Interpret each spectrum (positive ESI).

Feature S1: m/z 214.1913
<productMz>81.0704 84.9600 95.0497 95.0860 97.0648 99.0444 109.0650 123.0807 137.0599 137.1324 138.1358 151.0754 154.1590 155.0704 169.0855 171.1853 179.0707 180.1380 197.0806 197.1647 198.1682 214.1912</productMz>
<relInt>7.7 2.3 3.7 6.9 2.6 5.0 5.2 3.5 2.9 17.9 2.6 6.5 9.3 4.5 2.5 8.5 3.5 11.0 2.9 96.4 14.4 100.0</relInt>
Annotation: C11H24N3O+; most likely C11H23N3O as [M+H]+. No structure assigned. Retention time: 1.2 min.
Candidates for C11H23N3O [M+H]+, with the chance of each: (5-amino-1,3,3-trimethylcyclohexyl)methylurea, CC1(C)CC(N)CC(C)(CNC(N)=O)C1 (0.23) | [3-(aminomethyl)-3,5,5-trimethylcyclohexyl]urea, CC1(C)CC(NC(N)=O)CC(C)(CN)C1 (0.04) | not listed (0.73)

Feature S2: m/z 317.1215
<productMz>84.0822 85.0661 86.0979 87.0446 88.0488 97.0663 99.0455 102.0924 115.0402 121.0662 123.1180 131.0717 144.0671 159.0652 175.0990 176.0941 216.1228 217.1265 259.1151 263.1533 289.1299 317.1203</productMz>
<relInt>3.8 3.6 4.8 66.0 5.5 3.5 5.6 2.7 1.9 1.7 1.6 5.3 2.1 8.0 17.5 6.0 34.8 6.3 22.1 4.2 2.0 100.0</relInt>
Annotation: No annotation. Retention time: 1.2 min.

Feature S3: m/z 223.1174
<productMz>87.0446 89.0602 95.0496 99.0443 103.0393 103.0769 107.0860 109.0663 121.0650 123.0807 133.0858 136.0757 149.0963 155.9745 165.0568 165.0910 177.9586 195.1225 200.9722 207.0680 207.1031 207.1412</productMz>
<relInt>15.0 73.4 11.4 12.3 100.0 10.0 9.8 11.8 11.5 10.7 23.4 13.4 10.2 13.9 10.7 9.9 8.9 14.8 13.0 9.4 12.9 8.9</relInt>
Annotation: C9H19O6+; most likely C9H18O6 as [M+H]+. No structure assigned. Likely class: Carboxylic acids and derivatives. Retention time: 1.3 min.

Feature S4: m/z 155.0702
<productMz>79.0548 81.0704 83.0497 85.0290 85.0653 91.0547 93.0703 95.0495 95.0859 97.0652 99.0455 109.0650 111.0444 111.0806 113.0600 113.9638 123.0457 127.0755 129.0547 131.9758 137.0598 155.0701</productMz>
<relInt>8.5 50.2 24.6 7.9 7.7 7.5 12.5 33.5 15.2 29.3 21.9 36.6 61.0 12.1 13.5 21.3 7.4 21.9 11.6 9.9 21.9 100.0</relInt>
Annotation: Composition C8H11O3+; not identified further. Possibly formed in the source. Retention time: 1.4 min.

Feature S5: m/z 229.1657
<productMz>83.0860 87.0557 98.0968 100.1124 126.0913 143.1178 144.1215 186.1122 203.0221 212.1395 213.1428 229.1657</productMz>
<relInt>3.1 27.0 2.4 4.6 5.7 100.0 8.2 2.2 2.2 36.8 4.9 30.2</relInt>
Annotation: Composition C10H21N4O2+; not identified further. Retention time: 1.4 min.

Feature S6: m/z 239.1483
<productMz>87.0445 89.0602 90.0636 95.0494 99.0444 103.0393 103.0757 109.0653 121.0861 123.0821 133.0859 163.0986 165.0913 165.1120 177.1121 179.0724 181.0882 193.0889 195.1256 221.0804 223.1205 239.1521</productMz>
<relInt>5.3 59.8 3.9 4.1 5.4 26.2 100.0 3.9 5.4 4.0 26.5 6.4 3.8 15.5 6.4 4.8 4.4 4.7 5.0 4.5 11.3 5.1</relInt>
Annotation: C10H23O6+; most likely C10H22O6 as [M+H]+. No structure assigned. Retention time: 1.4 min.

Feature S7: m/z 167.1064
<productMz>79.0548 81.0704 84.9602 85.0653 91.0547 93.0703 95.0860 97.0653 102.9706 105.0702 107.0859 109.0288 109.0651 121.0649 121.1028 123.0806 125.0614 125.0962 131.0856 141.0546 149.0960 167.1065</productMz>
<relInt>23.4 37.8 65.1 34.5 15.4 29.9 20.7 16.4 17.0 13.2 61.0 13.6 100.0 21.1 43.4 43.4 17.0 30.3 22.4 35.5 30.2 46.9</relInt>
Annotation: Composition C10H15O2+; not identified further. Retention time: 1.5 min.

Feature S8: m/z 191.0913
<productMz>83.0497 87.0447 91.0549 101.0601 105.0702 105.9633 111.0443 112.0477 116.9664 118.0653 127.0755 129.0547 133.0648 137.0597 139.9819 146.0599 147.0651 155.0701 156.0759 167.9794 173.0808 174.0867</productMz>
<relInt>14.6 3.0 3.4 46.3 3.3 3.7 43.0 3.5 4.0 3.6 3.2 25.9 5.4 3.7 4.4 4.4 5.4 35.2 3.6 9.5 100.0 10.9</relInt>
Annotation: Composition C8H15O5+; not identified further. Retention time: 1.5 min.

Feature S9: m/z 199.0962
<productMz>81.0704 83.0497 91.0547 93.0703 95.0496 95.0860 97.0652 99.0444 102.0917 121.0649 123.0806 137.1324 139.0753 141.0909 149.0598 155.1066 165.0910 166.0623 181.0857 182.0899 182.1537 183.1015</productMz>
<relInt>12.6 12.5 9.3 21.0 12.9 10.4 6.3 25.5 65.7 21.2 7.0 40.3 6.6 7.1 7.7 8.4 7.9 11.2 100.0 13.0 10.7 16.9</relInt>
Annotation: Composition C10H15O4+; not identified further. Retention time: 1.5 min.

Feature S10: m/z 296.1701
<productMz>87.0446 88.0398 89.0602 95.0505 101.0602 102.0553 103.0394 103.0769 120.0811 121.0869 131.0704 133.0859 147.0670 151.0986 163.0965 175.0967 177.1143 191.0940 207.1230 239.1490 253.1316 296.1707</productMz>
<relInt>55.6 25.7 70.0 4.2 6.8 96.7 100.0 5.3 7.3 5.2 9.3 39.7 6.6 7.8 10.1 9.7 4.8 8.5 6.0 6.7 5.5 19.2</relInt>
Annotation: C12H26NO7+; most likely C12H25NO7 as [M+H]+. No structure assigned. Retention time: 1.5 min.
Candidates for C12H25NO7 [M+H]+, with the chance of each: NCC(=O)OCCOCCOCCOCCOCCO (in silico) (0.07) | NC(=O)COCCOCCOCCOCCOCCO (0.04) | not listed (0.89)

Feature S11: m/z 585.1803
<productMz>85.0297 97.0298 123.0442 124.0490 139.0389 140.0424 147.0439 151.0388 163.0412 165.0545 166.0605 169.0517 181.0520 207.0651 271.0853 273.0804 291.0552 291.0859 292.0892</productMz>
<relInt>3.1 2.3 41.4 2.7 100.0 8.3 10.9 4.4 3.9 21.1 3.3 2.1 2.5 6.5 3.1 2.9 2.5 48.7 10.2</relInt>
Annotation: Composition C26H33O15+; not identified further. Retention time: 1.6 min.

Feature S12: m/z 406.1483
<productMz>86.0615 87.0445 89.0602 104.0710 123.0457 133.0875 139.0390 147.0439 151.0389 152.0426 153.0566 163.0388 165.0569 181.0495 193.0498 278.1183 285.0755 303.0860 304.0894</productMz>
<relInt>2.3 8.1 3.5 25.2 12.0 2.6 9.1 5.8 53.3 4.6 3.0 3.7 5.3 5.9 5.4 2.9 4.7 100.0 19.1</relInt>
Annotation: C20H24NO8+; most likely C20H23NO8 as [M+H]+. No structure assigned. Likely class: Flavonoids. Retention time: 1.6 min.
Candidates for C20H23NO8 [M+H]+, with the chance of each: O=C(O)CCCNCc1c(O)cc(O)c2c1OC(c1ccc(O)c(O)c1)C(O)C2 (in silico) (0.20) | not listed (0.80)

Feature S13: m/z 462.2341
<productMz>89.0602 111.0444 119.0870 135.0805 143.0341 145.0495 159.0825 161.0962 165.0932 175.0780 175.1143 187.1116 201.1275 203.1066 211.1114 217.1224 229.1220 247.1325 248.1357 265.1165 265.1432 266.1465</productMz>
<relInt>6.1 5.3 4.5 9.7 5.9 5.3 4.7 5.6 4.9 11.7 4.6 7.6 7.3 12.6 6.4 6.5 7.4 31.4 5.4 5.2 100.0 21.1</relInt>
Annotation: C21H36NO10+; most likely C21H32O10 as [M+NH4]+. No structure assigned. Retention time: 1.6 min.
Candidates for C21H32O10 [M+NH4]+, with the chance of each: dihydrophaseic acid 4-O-glucoside, CC(C=CC1(O)C2(C)COC1(C)CC(OC1OC(CO)C(O)C(O)C1O)C2)=CC(=O)O (0.28) | CC1C2(OC3OC(CO)C(O)C(O)C3O)CC34CC(=O)OC3(CC(O)C4C)C1(C)CO2 (0.05) | not listed (0.67)

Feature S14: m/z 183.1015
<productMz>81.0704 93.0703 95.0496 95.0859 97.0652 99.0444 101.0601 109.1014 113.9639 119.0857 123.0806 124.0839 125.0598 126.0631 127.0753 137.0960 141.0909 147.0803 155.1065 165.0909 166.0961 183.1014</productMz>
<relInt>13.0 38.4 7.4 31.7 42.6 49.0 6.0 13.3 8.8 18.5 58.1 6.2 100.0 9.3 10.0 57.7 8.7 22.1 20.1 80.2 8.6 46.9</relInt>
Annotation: Composition C10H15O3+; not identified further. Retention time: 1.6 min.

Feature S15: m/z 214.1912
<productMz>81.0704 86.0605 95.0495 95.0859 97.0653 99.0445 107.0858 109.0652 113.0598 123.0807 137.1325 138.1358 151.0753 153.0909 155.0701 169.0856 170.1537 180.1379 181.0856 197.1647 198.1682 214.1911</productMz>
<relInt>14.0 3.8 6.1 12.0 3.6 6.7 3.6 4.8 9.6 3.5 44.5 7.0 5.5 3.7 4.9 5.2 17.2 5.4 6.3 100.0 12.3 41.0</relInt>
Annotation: C11H24N3O+; most likely C11H23N3O as [M+H]+. No structure assigned. Retention time: 1.6 min.
Candidates for C11H23N3O [M+H]+, with the chance of each: (5-amino-1,3,3-trimethylcyclohexyl)methylurea, CC1(C)CC(N)CC(C)(CNC(N)=O)C1 (0.23) | [3-(aminomethyl)-3,5,5-trimethylcyclohexyl]urea, CC1(C)CC(NC(N)=O)CC(C)(CN)C1 (0.04) | not listed (0.73)

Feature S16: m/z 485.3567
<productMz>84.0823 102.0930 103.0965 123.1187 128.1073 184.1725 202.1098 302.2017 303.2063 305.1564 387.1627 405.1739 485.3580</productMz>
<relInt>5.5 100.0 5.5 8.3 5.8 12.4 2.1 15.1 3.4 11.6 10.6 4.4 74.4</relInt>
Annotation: No annotation. Retention time: 1.7 min.

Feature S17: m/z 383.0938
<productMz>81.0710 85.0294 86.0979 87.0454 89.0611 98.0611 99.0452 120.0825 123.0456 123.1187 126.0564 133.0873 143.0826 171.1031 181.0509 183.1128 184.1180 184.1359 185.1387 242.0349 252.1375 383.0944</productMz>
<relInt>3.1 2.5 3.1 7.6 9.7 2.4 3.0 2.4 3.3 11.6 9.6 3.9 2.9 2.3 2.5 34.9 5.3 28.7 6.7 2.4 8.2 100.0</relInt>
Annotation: No confident match or formula. Retention time: 1.7 min.

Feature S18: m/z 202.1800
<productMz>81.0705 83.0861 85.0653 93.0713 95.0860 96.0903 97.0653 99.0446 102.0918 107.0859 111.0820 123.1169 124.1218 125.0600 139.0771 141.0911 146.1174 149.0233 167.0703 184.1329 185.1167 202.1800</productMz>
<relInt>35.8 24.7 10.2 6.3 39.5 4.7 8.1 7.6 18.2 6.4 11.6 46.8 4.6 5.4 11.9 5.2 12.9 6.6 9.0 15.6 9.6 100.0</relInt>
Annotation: Composition C11H24NO2+; not identified further. Retention time: 1.7 min.

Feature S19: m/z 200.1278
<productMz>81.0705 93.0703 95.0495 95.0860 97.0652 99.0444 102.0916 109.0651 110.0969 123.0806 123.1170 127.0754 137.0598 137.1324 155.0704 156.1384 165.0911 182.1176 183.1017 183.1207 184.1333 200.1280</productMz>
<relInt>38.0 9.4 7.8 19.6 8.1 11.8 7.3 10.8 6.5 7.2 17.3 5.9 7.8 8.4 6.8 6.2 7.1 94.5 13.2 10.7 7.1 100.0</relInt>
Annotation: Composition C10H18NO3+; not identified further. Retention time: 1.7 min.

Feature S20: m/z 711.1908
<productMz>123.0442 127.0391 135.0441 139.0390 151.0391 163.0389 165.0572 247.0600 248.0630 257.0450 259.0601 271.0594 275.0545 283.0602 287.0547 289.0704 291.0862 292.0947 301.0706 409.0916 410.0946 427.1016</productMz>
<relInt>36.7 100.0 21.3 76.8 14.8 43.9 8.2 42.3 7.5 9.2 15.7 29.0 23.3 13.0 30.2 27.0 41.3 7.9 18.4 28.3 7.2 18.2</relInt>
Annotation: C35H35O16+; most likely C35H34O16 as [M+H]+. No structure assigned. Likely class: Flavonoids. Retention time: 1.7 min.
Candidates for C35H34O16 [M+H]+, with the chance of each: Oc1cc(O)c2c(c1)OC(c1ccc(O)c(O)c1)C(OC1OCC(O)C(O)C1O)C2c1c(O)cc(O)c2c1OC(c1ccc(O)c(O)c1)C(O)C2 (in silico) (0.16) | Oc1cc(O)c2c(c1)OC(c1ccc(O)c(O)c1)C(O)C2c1c(OC2OCC(O)C(O)C2O)cc(O)c2c1OC(c1ccc(O)c(O)c1)C(O)C2 (0.06) | not listed (0.78)

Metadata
Organism: Homo sapiens
Acquired on: Q Exactive
Study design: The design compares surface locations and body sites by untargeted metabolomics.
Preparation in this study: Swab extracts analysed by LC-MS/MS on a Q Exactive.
This injection: area: right; material: skin swab
Study: MS Human habitat Group 3
